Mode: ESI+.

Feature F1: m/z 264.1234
peaks = [(91.8924, 26), (128.9539, 39), (192.1024, 259, "C11H14NO2+"), (193.1059, 35), (218.1178, 97, "C13H16NO2+"), (218.9833, 30), (264.1233, 999, "C14H18NO4+ precursor")]
Which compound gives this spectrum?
Ion formula C14H18NO4+; adduct and structure open. Retention time: 0.3 min.

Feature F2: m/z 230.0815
peaks = [(61.0877, 12), (70.9210, 12), (84.9598, 15), (111.0807, 16), (137.0960, 14), (142.0893, 12), (153.9191, 12), (168.0810, 39, "C12H10N+"), (199.7765, 13), (208.9552, 17), (212.0710, 803, "C13H10NO2+"), (213.0748, 75), (214.0427, 13), (230.0815, 999, "C13H12NO3+ precursor")]
What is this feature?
Likely formula C13H11NO3 ([M+H]+, ion C13H12NO3+). Retention time: 0.4 min.

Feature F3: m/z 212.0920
peaks = [(71.0494, 95, "C4H7O+"), (81.0336, 66, "C5H5O+"), (82.9451, 62), (83.0218, 49), (86.0603, 142, "C4H8NO+"), (88.0758, 116, "C4H10NO+"), (89.0599, 72, "C4H9O2+"), (98.0602, 85, "C5H8NO+"), (99.0443, 287, "C5H7O2+"), (109.0649, 68, "C7H9O+"), (114.0553, 999, "C5H8NO2+"), (141.1388, 65), (149.0601, 122, "C9H9O2+"), (212.0919, 151, "C10H14NO4+ precursor")]
Identity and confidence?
Ion formula C10H14NO4+; adduct and structure open. Retention time: 0.5 min.

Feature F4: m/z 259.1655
peaks = [(63.0929, 30), (97.0649, 34), (98.0602, 70, "C5H8NO+"), (101.0599, 471, "C5H9O2+"), (102.0632, 43), (114.0553, 178, "C5H8NO2+"), (124.0207, 32), (138.0917, 78, "C8H12NO+"), (196.0976, 174, "C10H14NO3+"), (214.1078, 999, "C10H16NO4+"), (215.1110, 126), (222.9845, 32), (232.0735, 85), (242.0818, 57)]
Best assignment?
Ion formula C12H23N2O4+; adduct and structure open. Retention time: 0.6 min.

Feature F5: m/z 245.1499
peaks = [(64.9778, 36), (74.0497, 39), (77.0891, 30), (87.0442, 46, "C4H7O2+"), (126.0917, 222, "C7H12NO+"), (154.0866, 999, "C8H12NO2+"), (155.0899, 98), (164.8826, 42), (182.0818, 63, "C9H12NO3+"), (200.0923, 650, "C9H14NO4+"), (201.0960, 70), (228.0655, 60)]
Identity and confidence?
Ion formula C11H21N2O4+; adduct and structure open. Retention time: 0.6 min.

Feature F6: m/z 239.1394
peaks = [(60.0813, 112, "C3H10N+"), (73.0287, 143, "C3H5O2+"), (84.9599, 79), (89.0599, 317), (91.8905, 83), (105.0336, 164, "C7H5O+"), (109.0651, 72, "C7H9O+"), (133.0862, 148), (135.0445, 96, "C8H7O2+"), (137.0603, 102, "C8H9O2+"), (181.0494, 87), (194.0818, 999, "C10H12NO3+"), (195.0853, 110), (195.1230, 145)]
What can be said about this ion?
Ion formula C12H19N2O3+; adduct and structure open. Retention time: 0.7 min.

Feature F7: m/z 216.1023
peaks = [(65.9149, 38), (68.8820, 38), (70.0464, 45), (80.9481, 346), (83.8966, 44), (90.9767, 93), (153.0013, 55), (168.7955, 44), (181.0867, 68), (183.1021, 64), (192.9779, 62), (198.0919, 999, "C13H12NO+"), (199.0955, 244), (216.1023, 764, "C13H14NO2+ precursor")]
Identity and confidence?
Likely formula C13H13NO2 ([M+H]+, ion C13H14NO2+). Retention time: 0.8 min.

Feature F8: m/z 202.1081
peaks = [(70.0655, 101, "C4H8N+"), (71.0496, 71, "C4H7O+"), (81.0702, 34), (86.0602, 73, "C4H8NO+"), (87.0441, 39), (106.0009, 21), (109.0651, 25), (139.0759, 23), (149.0603, 27), (156.1022, 999, "C8H14NO2+"), (157.1057, 78), (176.1080, 22), (184.0973, 27), (202.1081, 109, "C9H16NO4+ precursor")]
Annotation?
Ion formula C9H16NO4+; adduct and structure open. Retention time: 0.9 min.

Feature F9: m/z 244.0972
peaks = [(56.9493, 18), (77.9784, 19), (90.9768, 17), (97.1014, 24), (198.0919, 320, "C13H12NO+"), (199.0953, 27), (210.9410, 26), (226.0869, 140, "C14H12NO2+"), (227.0904, 31), (244.0973, 999, "C14H14NO3+ precursor")]
What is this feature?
Likely formula C14H13NO3 ([M+H]+, ion C14H14NO3+). Retention time: 0.9 min.

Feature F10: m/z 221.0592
peaks = [(58.0656, 15), (90.9768, 16), (107.0605, 11), (108.0684, 33), (119.0495, 15), (169.0638, 11), (170.0718, 5), (178.1230, 16), (185.0827, 148, "C10H9N4+"), (186.0906, 413, "C10H10N4+•"), (187.0941, 42), (221.0592, 999, "C10H10ClN4+ precursor")]
Which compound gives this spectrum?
Likely formula C10H9ClN4 ([M+H]+, ion C10H10ClN4+). Retention time: 1.0 min.
Possible structures for C10H9ClN4 [M+H]+ (probability): 4-N-(5-chloropyrimidin-2-yl)benzene-1,4-diamine, Nc1ccc(Nc2ncc(Cl)cn2)cc1, p=0.26; Nc1ccc(Nc2nccc(Cl)n2)cc1 (in silico), p=0.12; 4-N-(6-chloropyridazin-3-yl)benzene-1,4-diamine, Nc1ccc(Nc2ccc(Cl)nn2)cc1, p=0.03; not listed, p=0.59

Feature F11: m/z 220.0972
peaks = [(58.0657, 35, "C3H8N+"), (90.9768, 92), (119.0495, 48, "C8H7O+"), (148.0760, 38, "C9H10NO+"), (172.0760, 14, "C11H10NO+"), (174.0916, 30, "C11H12NO+"), (176.0714, 21, "C10H10NO2+"), (178.0865, 27, "C10H12NO2+"), (178.1230, 59), (192.0658, 16, "C10H10NO3+"), (192.1024, 101, "C11H14NO2+"), (193.1062, 12), (202.0868, 57, "C12H12NO2+"), (220.0972, 999, "C12H14NO3+ precursor")]
What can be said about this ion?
Ion formula C12H14NO3+; adduct and structure open. Retention time: 1.3 min.

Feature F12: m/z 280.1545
peaks = [(66.0878, 52), (68.0265, 52), (82.9452, 76), (84.9598, 52), (87.0438, 51, "C4H7O2+"), (90.9767, 58), (105.0967, 49), (164.1072, 158, "C10H14NO+"), (234.1128, 345, "C13H16NO3+"), (235.1159, 77), (262.1441, 999, "C15H20NO3+"), (263.1477, 261), (264.7530, 50), (280.1544, 402, "C15H22NO4+ precursor")]
What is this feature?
Ion formula C15H22NO4+; adduct and structure open. Retention time: 1.8 min.

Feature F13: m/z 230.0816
peaks = [(65.0723, 26), (84.1092, 28), (84.9599, 35), (104.8527, 31), (113.9938, 37), (165.8408, 32), (185.0967, 50), (198.0924, 41), (208.9558, 65), (212.0709, 579, "C13H10NO2+"), (213.0745, 110), (230.0815, 999, "C13H12NO3+ precursor")]
What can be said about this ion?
Likely formula C13H11NO3 ([M+H]+, ion C13H12NO3+). Retention time: 1.8 min.

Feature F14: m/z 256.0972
peaks = [(84.9599, 21), (89.0600, 55), (111.0446, 24), (120.9881, 20), (133.0864, 23), (195.2114, 17), (212.1075, 999, "C14H14NO+"), (213.1109, 104), (232.9304, 18), (234.9612, 19), (238.0864, 345, "C15H12NO2+"), (239.0905, 49), (239.1498, 27), (256.0971, 382, "C15H14NO3+ precursor")]
Which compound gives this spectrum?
Likely formula C15H13NO3 ([M+H]+, ion C15H14NO3+). Retention time: 2.2 min.

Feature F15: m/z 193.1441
peaks = [(57.0340, 58, "C3H5O+"), (58.0656, 181), (59.0497, 999, "C3H7O+"), (60.0530, 26), (87.0443, 32), (89.0599, 99, "C4H9O2+"), (117.0913, 35), (128.0197, 25), (129.0203, 38), (130.0171, 42), (133.0651, 54), (135.0444, 521), (170.9731, 27), (193.1427, 32, "C9H21O4+ precursor")]
What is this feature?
Likely formula C9H20O4 ([M+H]+, ion C9H21O4+). Class: Organooxygen compounds. Retention time: 2.2 min.
Possible structures for C9H20O4 [M+H]+ (probability): 2-[2-(2-hydroxypropoxy)propoxy]propan-1-ol, CC(O)COC(C)COC(C)CO, p=0.34; 3-[3-(3-hydroxypropoxy)propoxy]propan-1-ol, OCCCOCCCOCCCO, p=0.28; 1-[2-(2-hydroxypropoxy)propoxy]propan-2-ol, CC(O)COCC(C)OCC(C)O, p=0.05; not listed, p=0.33

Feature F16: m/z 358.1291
peaks = [(89.0598, 34), (103.0392, 89, "C4H7O3+"), (105.0337, 32), (163.0757, 102, "C10H11O2+"), (210.0911, 34), (211.0996, 999, "C14H13NO+•"), (212.1028, 163), (284.0927, 45, "C16H14NO4+"), (285.0996, 92), (286.1075, 168, "C16H16NO4+"), (287.1112, 39), (314.1390, 444, "C18H20NO4+"), (315.1433, 114), (358.1292, 215, "C19H20NO6+ precursor")]
Which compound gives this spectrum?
Best formula C19H19NO6 as [M+H]+; not identified further. Retention time: 2.3 min.

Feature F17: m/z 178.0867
peaks = [(58.0657, 192, "C3H8N+"), (59.0735, 66), (73.0288, 230, "C3H5O2+"), (76.0247, 45), (88.0219, 89), (91.0544, 144, "C7H7+"), (107.0923, 42), (119.0495, 537, "C8H7O+"), (131.9748, 106), (134.0967, 60, "C9H12N+"), (147.0445, 95, "C9H7O2+"), (178.0867, 999, "C10H12NO2+ precursor")]
Which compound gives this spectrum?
Ion formula probably C10H12NO2+. Retention time: 2.3 min.

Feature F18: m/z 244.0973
peaks = [(71.9107, 73), (158.8258, 79), (186.0555, 415, "C11H8NO2+"), (195.1278, 87), (212.0713, 519, "C13H10NO2+"), (230.0811, 397, "C13H12NO3+"), (244.0973, 999, "C14H14NO3+ precursor")]
Annotation?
Ion formula C14H14NO3+; adduct and structure open. Retention time: 2.3 min.

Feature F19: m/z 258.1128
peaks = [(52.0549, 26), (68.0020, 29), (70.0216, 29), (86.0675, 34), (96.9448, 44), (114.9131, 35), (163.0219, 35), (168.0803, 37, "C12H10N+"), (212.0711, 513, "C13H10NO2+"), (213.0750, 48), (216.9506, 47), (228.1018, 52, "C14H14NO2+"), (230.0816, 208, "C13H12NO3+"), (258.1128, 999, "C15H16NO3+ precursor")]
Which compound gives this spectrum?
Likely formula C15H15NO3 ([M+H]+, ion C15H16NO3+). Retention time: 2.4 min.

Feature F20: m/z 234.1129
peaks = [(71.0496, 29, "C4H7O+"), (91.8920, 40), (97.0649, 45, "C6H9O+"), (113.9265, 30), (148.0760, 241, "C9H10NO+"), (157.0858, 44, "C8H13O3+"), (172.0205, 28), (173.0811, 32), (174.0913, 31, "C11H12NO+"), (176.0710, 364, "C10H10NO2+"), (181.0874, 30), (202.0870, 79, "C12H12NO2+"), (204.1018, 33, "C12H14NO2+"), (234.1127, 999, "C13H16NO3+ precursor")]
Identity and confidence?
Ion formula C13H16NO3+; adduct and structure open. Retention time: 2.4 min.

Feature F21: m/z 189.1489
peaks = [(67.0547, 95, "C5H7+"), (69.0703, 112, "C5H9+"), (71.0495, 999, "C4H7O+"), (79.0545, 115, "C6H7+"), (81.0702, 138, "C6H9+"), (85.0651, 187, "C5H9O+"), (93.0701, 246, "C7H9+"), (107.0857, 118, "C8H11+"), (111.0807, 348, "C7H11O+"), (125.0964, 266, "C8H13O+"), (135.1173, 226, "C10H15+"), (153.0916, 225), (171.1381, 436, "C10H19O2+"), (173.0815, 89)]
What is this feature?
Likely formula C10H20O3 ([M+H]+, ion C10H21O3+). Retention time: 2.5 min.
Possible structures for C10H20O3 [M+H]+ (probability): 10-Hydroxydecanoic acid, O=C(O)CCCCCCCCCO, p=0.06; 2,6-Dimethyl-7-octene-2,3,6-triol, C=CC(C)(O)CCC(O)C(C)(C)O, p=0.04; not listed, p=0.90

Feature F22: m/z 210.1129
peaks = [(80.9481, 150), (87.0443, 66, "C4H7O2+"), (93.0702, 71, "C7H9+"), (101.0599, 144, "C5H9O2+"), (105.0338, 219, "C7H5O+"), (149.0601, 382, "C9H9O2+"), (150.0918, 51, "C9H12NO+"), (151.0394, 85, "C8H7O3+"), (168.0771, 147), (175.0970, 54), (178.0866, 390, "C10H12NO2+"), (192.1025, 375, "C11H14NO2+"), (193.1057, 68), (210.1128, 999, "C11H16NO3+ precursor")]
Identity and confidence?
Ion formula C11H16NO3+; adduct and structure open. Retention time: 2.5 min.

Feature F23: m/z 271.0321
peaks = [(65.0389, 12), (68.0498, 26), (92.0495, 193, "C6H6N+ (*c1ccc(N)cc1)"), (93.0529, 11), (108.0446, 343, "C6H6NO+"), (109.0479, 23), (110.0603, 20), (116.0279, 39, "C3H6N3S+"), (156.0116, 999, "C6H6NO2S+ (*S(=O)(=O)c1ccc(N)cc1)"), (157.0151, 62), (158.0073, 21), (271.0320, 121, "C9H11N4O2S2+ precursor")]
What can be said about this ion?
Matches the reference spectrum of sulfamethizole. Formula C9H10N4O2S2, ion [M+H]+, structure Cc1nnc(NS(=O)(=O)c2ccc(N)cc2)s1. (Benzenoids / Benzene and substituted derivatives). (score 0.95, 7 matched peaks). Retention time: 2.5 min.

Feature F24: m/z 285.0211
peaks = [(65.0389, 10, "C5H5+"), (68.0499, 23, "C4H6N+"), (92.0496, 204, "C6H6N+"), (108.0446, 353, "C6H6NO+"), (109.0479, 19), (110.0602, 21, "C6H8NO+"), (130.0170, 34, "C4H5ClN3+"), (156.0116, 999, "C6H6NO2S+"), (157.0150, 59), (158.0073, 17), (285.0210, 127, "C10H10ClN4O2S+ precursor")]
Identity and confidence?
Neutral formula C10H9ClN4O2S ([M+H]+); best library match Sulfachloropyridazine, SMILES Nc1ccc(S(=O)(=O)Nc2ccc(Cl)nn2)cc1. Alternative with the same formula: Sulfaclozine (Nc1ccc(S(=O)(=O)Nc2cncc(Cl)n2)cc1). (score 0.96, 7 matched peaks). Retention time: 2.8 min.

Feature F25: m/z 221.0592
peaks = [(58.0656, 77), (90.9767, 85), (91.0543, 27, "C7H7+"), (108.0684, 29), (119.0494, 106), (135.0443, 22), (163.0391, 20), (169.0636, 15), (178.1230, 114), (185.0827, 122, "C10H9N4+"), (186.0905, 382, "C10H10N4+•"), (187.0940, 35), (219.0435, 17), (221.0591, 999, "C10H10ClN4+ precursor")]
What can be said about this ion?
Likely formula C10H9ClN4 ([M+H]+, ion C10H10ClN4+). Retention time: 2.8 min.
Possible structures for C10H9ClN4 [M+H]+ (probability): 4-N-(5-chloropyrimidin-2-yl)benzene-1,4-diamine, Nc1ccc(Nc2ncc(Cl)cn2)cc1, p=0.23; Nc1ccc(Nc2nccc(Cl)n2)cc1 (in silico), p=0.12; 4-N-(6-chloropyridazin-3-yl)benzene-1,4-diamine, Nc1ccc(Nc2ccc(Cl)nn2)cc1, p=0.03; not listed, p=0.62

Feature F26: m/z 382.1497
peaks = [(176.1073, 272, "C11H14NO+"), (194.0815, 111, "C10H12NO3+"), (204.1021, 290, "C12H14NO2+"), (219.0654, 105, "C12H11O4+"), (222.1126, 580, "C12H16NO3+"), (256.0970, 107, "C15H14NO3+"), (274.1080, 107, "C15H16NO4+"), (292.1180, 999, "C15H18NO5+"), (293.1216, 113), (320.1503, 128, "C17H22NO5+"), (338.1601, 802, "C17H24NO6+"), (339.1637, 115), (364.1388, 167, "C18H22NO7+"), (382.1486, 227, "C18H24NO8+ precursor")]
What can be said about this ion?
Ion formula C18H24NO8+; adduct and structure open. Retention time: 2.9 min.

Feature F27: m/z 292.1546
peaks = [(90.9766, 22), (110.9058, 12), (152.8368, 12), (193.8907, 12), (200.1074, 96, "C13H14NO+"), (201.1105, 20), (214.1995, 14), (218.1177, 19, "C13H16NO2+"), (228.1022, 190, "C14H14NO2+"), (229.1058, 28), (246.1124, 37, "C14H16NO3+"), (264.1231, 57, "C14H18NO4+"), (274.1441, 74, "C16H20NO3+"), (292.1546, 999, "C16H22NO4+ precursor")]
Best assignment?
Likely formula C16H21NO4 ([M+H]+, ion C16H22NO4+). Retention time: 2.9 min.

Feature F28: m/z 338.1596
peaks = [(58.0656, 961, "C3H8N+"), (82.9452, 39), (84.0810, 134, "C5H10N+"), (176.1076, 114, "C11H14NO+"), (190.7781, 41), (222.1128, 116, "C12H16NO3+"), (228.1021, 63, "C14H14NO2+"), (233.0995, 37), (246.1133, 59, "C14H16NO3+"), (266.0812, 45), (292.1182, 660, "C15H18NO5+"), (293.1220, 99), (320.1496, 120, "C17H22NO5+"), (338.1592, 999, "C17H24NO6+ precursor")]
Identity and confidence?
Level 4: C17H24NO6+. Possibly an in-source product of F26. Retention time: 3.0 min.

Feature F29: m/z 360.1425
peaks = [(70.1019, 55), (90.9767, 92), (96.0727, 57), (105.0337, 443, "C7H5O+"), (131.1163, 62), (162.9546, 71), (163.0754, 999, "C10H11O2+"), (164.0788, 125), (208.1379, 72), (226.0838, 72, "C12H13NNaO2+"), (253.0232, 71), (309.0489, 66), (349.7938, 75), (360.1417, 670, "C17H23NNaO6+ precursor")]
Which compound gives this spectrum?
Ion formula C17H23NNaO6+; adduct and structure open. Another ion of the same compound would help confirm this. Retention time: 3.0 min.

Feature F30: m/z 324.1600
peaks = [(58.0657, 999, "C3H8N+"), (64.9778, 94), (80.9481, 66), (84.0810, 194, "C5H10N+"), (132.9269, 64), (160.9727, 62), (207.0803, 77, "C15H11O+"), (245.0962, 156, "C18H13O+"), (267.9792, 73), (280.1700, 258, "C19H22NO+"), (305.7850, 66), (306.1494, 124, "C20H20NO2+"), (324.1605, 357, "C20H22NO3+ precursor")]
Annotation?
Likely formula C20H21NO3 ([M+H]+, ion C20H22NO3+). Retention time: 3.0 min.
Possible structures for C20H21NO3 [M+H]+ (probability): CN(C)CCC=C1c2ccccc2COc2ccc(C(=O)O)cc21, p=0.40; not listed, p=0.60

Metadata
MS platform: Q Exactive
Run type: pooled QC
Study: U19 T1000 Serum Untargeted Metabolomics
Accession: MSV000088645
